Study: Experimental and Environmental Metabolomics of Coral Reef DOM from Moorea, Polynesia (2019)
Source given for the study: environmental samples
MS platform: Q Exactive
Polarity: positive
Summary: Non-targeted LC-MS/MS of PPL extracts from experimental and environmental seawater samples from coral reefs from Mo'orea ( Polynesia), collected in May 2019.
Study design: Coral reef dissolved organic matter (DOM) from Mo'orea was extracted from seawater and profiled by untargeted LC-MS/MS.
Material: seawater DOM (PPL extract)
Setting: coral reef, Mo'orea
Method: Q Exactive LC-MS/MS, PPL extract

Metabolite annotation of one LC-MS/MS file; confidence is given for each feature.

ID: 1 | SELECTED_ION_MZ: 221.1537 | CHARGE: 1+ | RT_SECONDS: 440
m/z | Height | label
95.049 | 100 | C6H7O+
105.070 | 15 | C8H9+
107.086 | 12 | C8H11+
119.086 | 19 | C9H11+
121.101 | 18 | C9H13+
123.081 | 17 | C8H11O+ (loss of C6H10O)
133.101 | 17 | C10H13+ (loss of C4H8O2)
137.060 | 30 | C8H9O2+ (loss of C6H12)
145.101 | 16 | C11H13+ (loss of C3H8O2)
161.096 | 17 | C11H13O+ (loss of C3H8O)
161.132 | 22 | C12H17+ (loss of C2H4O2)
163.112 | 23 | C11H15O+ (loss of C3H6O)
175.112 | 15 | C12H15O+ (loss of C2H6O)
175.148 | 13 | C13H19+ (loss of CH2O2)
185.132 | 18 | C14H17+ (loss of 2 H2O)
203.106 | 13 | 
203.143 | 30 | C14H19O+ (loss of H2O)
221.154 | 51 | C14H21O2+ precursor
Assignment: The ion is C14H21O2+. (p = 1.00)

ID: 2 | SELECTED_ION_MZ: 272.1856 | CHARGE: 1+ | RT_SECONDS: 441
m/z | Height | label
83.049 | 4 | C5H7O+
95.049 | 8 | C6H7O+
107.086 | 8 | C8H11+
109.065 | 8 | C7H9O+
109.101 | 7 | C8H13+
111.081 | 7 | C7H11O+
125.096 | 32 | C8H13O+
149.133 | 4 | C11H17+
151.112 | 37 | C10H15O+
153.091 | 81 | C9H13O2+
167.107 | 9 | C10H15O2+
167.143 | 5 | C11H19O+
181.086 | 5 | 
191.143 | 24 | C13H19O+ (loss of CH7NO3)
195.138 | 22 | C12H19O2+ (loss of C2H7NO2)
209.154 | 83 | C13H21O2+ (loss of CH5NO2)
219.138 | 16 | C14H19O2+ (loss of 2 H2O + NH3)
237.149 | 100 | C14H21O3+ (loss of H2O + NH3)
Assignment: The ion is C14H26NO4+. (p = 1.00)

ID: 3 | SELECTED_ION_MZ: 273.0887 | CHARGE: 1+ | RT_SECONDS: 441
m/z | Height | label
91.054 | 2 | 
95.049 | 4 | 
98.984 | 10 | C2H4KO2+
107.049 | 7 | C7H7O+
115.054 | 9 | C9H7+
117.070 | 17 | C9H9+
135.080 | 3 | 
153.091 | 2 | 
154.094 | 3 | 
175.016 | 84 | C8H8KO2+ (loss of C6H10O)
187.015 | 96 | C9H8KO2+ (loss of C5H10O)
197.036 | 5 | C11H10KO+ (loss of C3H8O2)
205.026 | 10 | C9H10KO3+ (loss of C5H8)
210.157 | 6 | 
215.047 | 100 | C11H12KO2+ (loss of C3H6O)
223.037 | 2 | 
238.152 | 7 | 
273.089 | 14 | C14H18KO3+ precursor
Assignment: The ion is C14H18KO3+. This ion alone may not settle the call. (p = 0.93)

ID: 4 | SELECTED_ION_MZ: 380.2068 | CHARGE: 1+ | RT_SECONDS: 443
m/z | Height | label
225.164 | 11 | C17H21+
243.174 | 11 | C17H23O+
257.154 | 11 | C17H21O2+
271.170 | 22 | C18H23O2+
281.154 | 17 | C19H21O2+ (loss of CH9NO4)
285.149 | 15 | C18H21O3+ (loss of C2H9NO3)
299.164 | 41 | C19H23O3+ (loss of CH7NO3)
303.159 | 16 | C18H23O4+ (loss of C2H7NO2)
317.138 | 12 | C18H21O5+ (loss of C2H9NO)
317.175 | 50 | C19H25O4+ (loss of CH5NO2)
327.159 | 37 | C20H23O4+ (loss of 2 H2O + NH3)
327.196 | 19 | 
345.132 | 12 | 
345.170 | 93 | C20H25O5+ (loss of H2O + NH3)
345.207 | 20 | 
363.142 | 16 | 
363.181 | 100 | C20H27O6+ (loss of NH3)
380.209 | 22 | C20H30NO6+ precursor
Assignment: C20H30NO6+; most likely C20H26O6 as [M+NH4]+. No structure assigned. (p = 0.97)

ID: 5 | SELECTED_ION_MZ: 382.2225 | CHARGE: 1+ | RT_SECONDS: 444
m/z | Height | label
101.060 | 41 | C5H9O2+
105.070 | 18 | C8H9+
201.128 | 17 | C14H17O+
259.169 | 20 | C17H23O2+
273.149 | 17 | C17H21O3+
273.180 | 17 | 
283.170 | 28 | C19H23O2+ (loss of CH9NO4)
287.164 | 20 | C18H23O3+ (loss of C2H9NO3)
301.144 | 21 | C18H21O4+ (loss of C2H11NO2)
301.180 | 54 | C19H25O3+ (loss of CH7NO3)
319.154 | 35 | C18H23O5+ (loss of C2H9NO)
319.191 | 41 | C19H27O4+ (loss of CH5NO2)
329.175 | 54 | C20H25O4+ (loss of 2 H2O + NH3)
347.148 | 40 | 
347.186 | 100 | C20H27O5+ (loss of H2O + NH3)
365.159 | 45 | 
365.197 | 57 | C20H29O6+ (loss of NH3)
382.226 | 17 | C20H32NO6+ precursor
Assignment: C20H32NO6+; most likely C20H28O6 as [M+NH4]+. No structure assigned. (p = 0.97)

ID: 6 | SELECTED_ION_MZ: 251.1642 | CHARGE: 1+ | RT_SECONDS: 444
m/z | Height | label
81.070 | 23 | C6H9+
105.070 | 20 | C8H9+
107.086 | 25 | C8H11+
123.080 | 25 | C8H11O+
131.086 | 25 | C10H11+
133.101 | 26 | C10H13+
135.081 | 22 | C9H11O+
145.101 | 40 | C11H13+
147.117 | 22 | C11H15+
173.133 | 27 | C13H17+ (loss of C2H6O3)
175.112 | 20 | C12H15O+ (loss of C3H8O2)
187.148 | 28 | C14H19+ (loss of CH2O2 + H2O)
189.127 | 20 | C13H17O+ (loss of C2H6O2)
191.143 | 30 | C13H19O+ (loss of C2H4O2)
215.143 | 28 | C15H19O+ (loss of 2 H2O)
233.118 | 34 | 
233.154 | 81 | C15H21O2+ (loss of H2O)
251.164 | 100 | C15H23O3+ precursor
Assignment: C15H23O3+; most likely C15H22O3 as [M+H]+. No structure assigned. (p = 0.93)

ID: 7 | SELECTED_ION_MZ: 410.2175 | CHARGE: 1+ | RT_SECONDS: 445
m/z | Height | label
171.117 | 14 | C13H15+
185.133 | 15 | C14H17+
195.117 | 25 | C15H15+
197.133 | 14 | C15H17+
213.128 | 14 | C15H17O+
215.143 | 25 | C15H19O+
227.143 | 29 | C16H19O+
237.164 | 21 | C18H21+
255.174 | 58 | C18H23O+
273.186 | 21 | C18H25O2+
297.185 | 100 | C20H25O2+
315.195 | 54 | C20H27O3+ (loss of CH5NO4)
329.176 | 20 | C20H25O4+ (loss of CH7NO3)
347.187 | 22 | 
357.171 | 18 | C21H25O5+ (loss of 2 H2O + NH3)
375.181 | 39 | C21H27O6+ (loss of H2O + NH3)
375.219 | 21 | 
393.193 | 29 | 
Assignment: C21H32NO7+; most likely C21H28O7 as [M+NH4]+. No structure assigned. (p = 0.98)

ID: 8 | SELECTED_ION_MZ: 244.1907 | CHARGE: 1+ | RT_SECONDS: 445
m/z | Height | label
81.070 | 11 | C6H9+
83.086 | 9 | C6H11+
93.070 | 4 | C7H9+
95.085 | 10 | C7H11+
97.065 | 3 | 
97.101 | 6 | C7H13+
107.085 | 8 | C8H11+
111.080 | 3 | 
121.101 | 8 | C9H13+
124.112 | 3 | 
138.127 | 3 | 
163.148 | 20 | C12H19+ (loss of CH7NO3)
173.132 | 6 | C13H17+ (loss of H9NO3)
180.174 | 38 | C12H22N+ (loss of CH2O2 + H2O)
181.158 | 7 | C12H21O+ (loss of CH5NO2)
198.185 | 6 | C12H24NO+ (loss of CH2O2)
208.169 | 19 | C13H22NO+ (loss of 2 H2O)
226.180 | 100 | C13H24NO2+ (loss of H2O)
Assignment: C13H26NO3+; most likely C13H25NO3 as [M+H]+. No structure assigned. Class: Fatty Acyls. (p = 0.99).
Possible structures for C13H25NO3 [M+H]+ (probability): 13-amino-13-oxotridecanoic acid, NC(=O)CCCCCCCCCCCC(=O)O (in silico) (21%) | not listed (79%)

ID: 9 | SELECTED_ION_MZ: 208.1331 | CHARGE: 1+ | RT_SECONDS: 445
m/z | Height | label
79.054 | 2 | 
81.070 | 1 | 
93.070 | 1 | 
95.086 | 1 | 
96.081 | 1 | 
100.076 | 11 | C5H10NO+
107.049 | 1 | 
107.086 | 1 | 
109.065 | 1 | 
110.096 | 1 | 
124.112 | 1 | 
135.044 | 85 | C8H7O2+ (loss of C4H11N)
180.175 | 3 | 
208.133 | 100 | C12H18NO2+ precursor
Assignment: The ion is C12H18NO2+. Class: Benzene and substituted derivatives. (p = 1.00)

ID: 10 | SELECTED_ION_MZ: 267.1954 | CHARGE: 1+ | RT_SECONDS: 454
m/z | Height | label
107.086 | 18 | C8H11+
111.080 | 15 | C7H11O+
119.086 | 13 | C9H11+
121.101 | 17 | C9H13+
133.101 | 16 | C10H13+
139.112 | 14 | C9H15O+
147.117 | 15 | C11H15+
157.101 | 14 | 
171.117 | 18 | C13H15+ (loss of C3H12O3)
175.112 | 17 | 
213.164 | 90 | C16H21+ (loss of 3 H2O)
221.117 | 63 | 
221.152 | 16 | 
231.174 | 40 | C16H23O+ (loss of 2 H2O)
249.112 | 14 | 
249.149 | 25 | 
249.186 | 82 | C16H25O2+ (loss of H2O)
267.196 | 100 | C16H27O3+ precursor
Assignment: C16H27O3+; most likely C16H26O3 as [M+H]+. No structure assigned. (p = 0.92)

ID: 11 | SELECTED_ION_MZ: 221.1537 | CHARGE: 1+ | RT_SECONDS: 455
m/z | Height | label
95.049 | 100 | C6H7O+
105.070 | 6 | C8H9+
107.085 | 5 | C8H11+
119.086 | 11 | C9H11+
121.101 | 15 | C9H13+
133.101 | 7 | C10H13+ (loss of C4H8O2)
145.101 | 7 | C11H13+ (loss of C3H8O2)
147.080 | 5 | C10H11O+ (loss of C4H10O)
159.117 | 6 | C12H15+ (loss of C2H6O2)
161.042 | 7 | 
161.096 | 7 | C11H13O+ (loss of C3H8O)
161.133 | 10 | C12H17+ (loss of C2H4O2)
163.112 | 6 | C11H15O+ (loss of C3H6O)
175.112 | 6 | C12H15O+ (loss of C2H6O)
185.132 | 7 | C14H17+ (loss of 2 H2O)
203.106 | 5 | 
203.143 | 12 | C14H19O+ (loss of H2O)
221.153 | 16 | C14H21O2+ precursor
Assignment: The ion is C14H21O2+. (p = 1.00)

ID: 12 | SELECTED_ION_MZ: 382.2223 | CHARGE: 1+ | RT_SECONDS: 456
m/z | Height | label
103.075 | 33 | C5H11O2+
117.091 | 49 | C6H13O2+
159.117 | 18 | C12H15+
173.096 | 17 | C12H13O+
173.133 | 17 | C13H17+
219.138 | 19 | C14H19O2+
273.185 | 20 | C18H25O2+
283.169 | 27 | C19H23O2+ (loss of CH9NO4)
287.164 | 18 | C18H23O3+ (loss of C2H9NO3)
301.144 | 20 | C18H21O4+ (loss of C2H11NO2)
301.180 | 56 | C19H25O3+ (loss of CH7NO3)
319.154 | 34 | C18H23O5+ (loss of C2H9NO)
319.191 | 43 | C19H27O4+ (loss of CH5NO2)
329.175 | 54 | C20H25O4+ (loss of 2 H2O + NH3)
347.148 | 37 | 
347.186 | 100 | C20H27O5+ (loss of H2O + NH3)
365.159 | 41 | 
365.196 | 58 | C20H29O6+ (loss of NH3)
Assignment: C20H32NO6+; most likely C20H28O6 as [M+NH4]+. No structure assigned. (p = 0.96)

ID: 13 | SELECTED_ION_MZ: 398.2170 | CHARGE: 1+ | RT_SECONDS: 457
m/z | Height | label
84.081 | 47 | 
107.085 | 22 | C8H11+
119.086 | 23 | C9H11+
121.101 | 24 | C9H13+
153.091 | 21 | C9H13O2+
271.169 | 26 | C18H23O2+
289.180 | 25 | C18H25O3+
299.164 | 35 | C19H23O3+ (loss of CH9NO4)
303.160 | 29 | C18H23O4+ (loss of C2H9NO3)
317.175 | 69 | C19H25O4+ (loss of CH7NO3)
321.170 | 37 | C18H25O5+ (loss of C2H7NO2)
327.159 | 24 | C20H23O4+ (loss of H9NO3)
335.186 | 56 | C19H27O5+ (loss of CH5NO2)
345.169 | 59 | C20H25O5+ (loss of 2 H2O + NH3)
363.141 | 24 | 
363.180 | 100 | C20H27O6+ (loss of H2O + NH3)
381.146 | 23 | 
381.193 | 57 | 
Assignment: The ion is C20H32NO7+. (p = 1.00)

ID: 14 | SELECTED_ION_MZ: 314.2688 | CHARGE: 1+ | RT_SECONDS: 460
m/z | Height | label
81.070 | 2 | 
83.086 | 3 | 
93.070 | 2 | 
95.086 | 3 | 
98.060 | 4 | 
99.044 | 2 | 
107.086 | 2 | 
109.101 | 12 | C8H13+
111.117 | 3 | 
119.086 | 2 | 
121.101 | 2 | 
137.096 | 4 | 
142.159 | 88 | C9H20N+
144.066 | 13 | C6H10NO3+
154.123 | 42 | C9H16NO+
172.133 | 100 | C9H18NO2+
261.148 | 2 | 
279.159 | 3 | 
Assignment: The ion is C18H36NO3+. (p = 0.99)

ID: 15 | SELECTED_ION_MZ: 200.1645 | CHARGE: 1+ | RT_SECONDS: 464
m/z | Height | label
79.054 | 7 | C6H7+
81.070 | 100 | C6H9+
83.086 | 7 | C6H11+
85.065 | 49 | C5H9O+
91.054 | 11 | C7H7+
95.086 | 98 | C7H11+
97.065 | 8 | C6H9O+
99.080 | 8 | C6H11O+
105.070 | 14 | C8H9+ (loss of C3H13NO2)
107.085 | 6 | C8H11+ (loss of C3H11NO2)
119.086 | 15 | C9H11+ (loss of C2H11NO2)
121.101 | 12 | C9H13+ (loss of C2H9NO2)
123.117 | 15 | C9H15+ (loss of C2H7NO2)
137.133 | 8 | C10H17+ (loss of CH5NO2)
147.117 | 55 | C11H15+ (loss of 2 H2O + NH3)
165.127 | 37 | C11H17O+ (loss of H2O + NH3)
183.138 | 18 | C11H19O2+ (loss of NH3)
200.165 | 7 | C11H22NO2+ precursor
Assignment: The ion is C11H22NO2+. (p = 0.96)

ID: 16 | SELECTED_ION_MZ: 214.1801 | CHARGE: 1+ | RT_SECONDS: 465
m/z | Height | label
79.054 | 9 | C6H7+
81.070 | 52 | C6H9+
91.054 | 15 | C7H7+
93.070 | 7 | C7H9+
95.086 | 21 | C7H11+
97.065 | 5 | C6H9O+
99.080 | 5 | C6H11O+
105.070 | 19 | C8H9+
107.086 | 7 | C8H11+
119.086 | 20 | C9H11+ (loss of C3H13NO2)
121.101 | 14 | C9H13+ (loss of C3H11NO2)
123.117 | 11 | C9H15+ (loss of C3H9NO2)
147.117 | 35 | C11H15+ (loss of CH9NO2)
164.143 | 9 | C11H18N+ (loss of CH6O2)
165.128 | 14 | C11H17O+ (loss of CH7NO)
182.154 | 27 | C11H20NO+ (loss of CH4O)
197.154 | 16 | C12H21O2+ (loss of NH3)
214.180 | 100 | C12H24NO2+ precursor
Assignment: The ion is C12H24NO2+. (p = 1.00)

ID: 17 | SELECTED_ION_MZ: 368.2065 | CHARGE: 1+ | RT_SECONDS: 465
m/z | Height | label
95.086 | 14 | C7H11+
107.085 | 15 | C8H11+
121.101 | 14 | C9H13+
245.154 | 20 | C16H21O2+
259.169 | 19 | C17H23O2+
269.154 | 14 | C18H21O2+ (loss of CH9NO4)
273.148 | 15 | C17H21O3+ (loss of C2H9NO3)
287.164 | 33 | C18H23O3+ (loss of CH7NO3)
287.200 | 17 | 
291.159 | 14 | C17H23O4+ (loss of C2H7NO2)
305.175 | 44 | C18H25O4+ (loss of CH5NO2)
315.159 | 31 | C19H23O4+ (loss of 2 H2O + NH3)
315.196 | 27 | 
333.170 | 73 | C19H25O5+ (loss of H2O + NH3)
333.207 | 36 | 
351.143 | 14 | 
351.180 | 100 | C19H27O6+ (loss of NH3)
368.207 | 17 | C19H30NO6+ precursor
Assignment: C19H30NO6+; most likely C19H26O6 as [M+NH4]+. No structure assigned. (p = 0.94)

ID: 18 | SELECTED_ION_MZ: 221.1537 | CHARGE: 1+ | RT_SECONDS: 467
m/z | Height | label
93.070 | 5 | C7H9+
95.049 | 100 | C6H7O+
105.070 | 7 | C8H9+
107.086 | 7 | C8H11+
119.086 | 11 | C9H11+
121.101 | 15 | C9H13+
123.080 | 6 | C8H11O+ (loss of C6H10O)
133.101 | 7 | C10H13+ (loss of C4H8O2)
145.101 | 7 | C11H13+ (loss of C3H8O2)
159.117 | 7 | C12H15+ (loss of C2H6O2)
161.096 | 6 | C11H13O+ (loss of C3H8O)
161.132 | 13 | C12H17+ (loss of C2H4O2)
163.112 | 7 | C11H15O+ (loss of C3H6O)
175.112 | 5 | C12H15O+ (loss of C2H6O)
175.148 | 5 | C13H19+ (loss of CH2O2)
185.132 | 9 | C14H17+ (loss of 2 H2O)
203.143 | 14 | C14H19O+ (loss of H2O)
221.153 | 22 | C14H21O2+ precursor
Assignment: The ion is C14H21O2+. (p = 1.00)

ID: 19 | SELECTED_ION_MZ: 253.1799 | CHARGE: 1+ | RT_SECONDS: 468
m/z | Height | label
95.086 | 25 | C7H11+
105.070 | 24 | C8H9+
107.086 | 29 | C8H11+
119.086 | 40 | C9H11+
121.101 | 27 | C9H13+
133.101 | 39 | C10H13+
147.117 | 34 | C11H15+
151.075 | 49 | C9H11O2+
157.101 | 41 | C12H13+ (loss of C3H12O3)
159.117 | 100 | C12H15+ (loss of C3H10O3)
161.096 | 27 | 
173.133 | 83 | C13H17+ (loss of C2H8O3)
179.070 | 26 | 
199.148 | 51 | C15H19+ (loss of 3 H2O)
217.159 | 59 | C15H21O+ (loss of 2 H2O)
235.133 | 46 | 
235.170 | 51 | C15H23O2+ (loss of H2O)
253.180 | 28 | C15H25O3+ precursor
Assignment: C15H25O3+; most likely C15H24O3 as [M+H]+. No structure assigned. (p = 0.83)

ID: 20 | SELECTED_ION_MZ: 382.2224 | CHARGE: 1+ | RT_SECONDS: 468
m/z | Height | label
107.086 | 16 | C8H11+
109.101 | 16 | C8H13+
115.075 | 15 | C6H11O2+
159.117 | 15 | C12H15+
259.171 | 17 | 
273.185 | 23 | C18H25O2+
283.169 | 16 | C19H23O2+ (loss of CH9NO4)
301.180 | 52 | C19H25O3+ (loss of CH7NO3)
305.175 | 21 | C18H25O4+ (loss of C2H7NO2)
311.166 | 15 | 
319.154 | 18 | C18H23O5+ (loss of C2H9NO)
319.191 | 43 | C19H27O4+ (loss of CH5NO2)
329.175 | 51 | C20H25O4+ (loss of 2 H2O + NH3)
347.148 | 24 | 
347.185 | 100 | C20H27O5+ (loss of H2O + NH3)
365.159 | 34 | 
365.196 | 56 | C20H29O6+ (loss of NH3)
382.226 | 15 | C20H32NO6+ precursor
Assignment: C20H32NO6+; most likely C20H28O6 as [M+NH4]+. No structure assigned. (p = 0.98)
